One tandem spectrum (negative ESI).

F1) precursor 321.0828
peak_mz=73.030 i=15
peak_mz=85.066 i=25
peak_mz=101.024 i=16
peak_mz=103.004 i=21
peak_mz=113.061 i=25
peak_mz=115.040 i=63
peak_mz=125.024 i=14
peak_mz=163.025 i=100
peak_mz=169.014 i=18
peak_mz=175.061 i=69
Ion formula probably C12H17O10-. (p = 0.90). Collision energy 27.5.
Peaks: m/z 175.061 C7H11O5-; m/z 169.014 C7H5O5-; m/z 163.025 C5H7O6-; m/z 125.024 C6H5O3-; m/z 115.040 C5H7O3-; m/z 113.061 C6H9O2-; m/z 103.004 C3H3O4-; m/z 101.024 C4H5O3-; m/z 85.066 C5H9O-; m/z 73.030 C3H5O2-

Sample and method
Species named by the depositors: Cercis glabra
Acquired on: Q Exactive
Data set: Reference metabolome of Cercis glabra, several tissues, redundant spectra removed
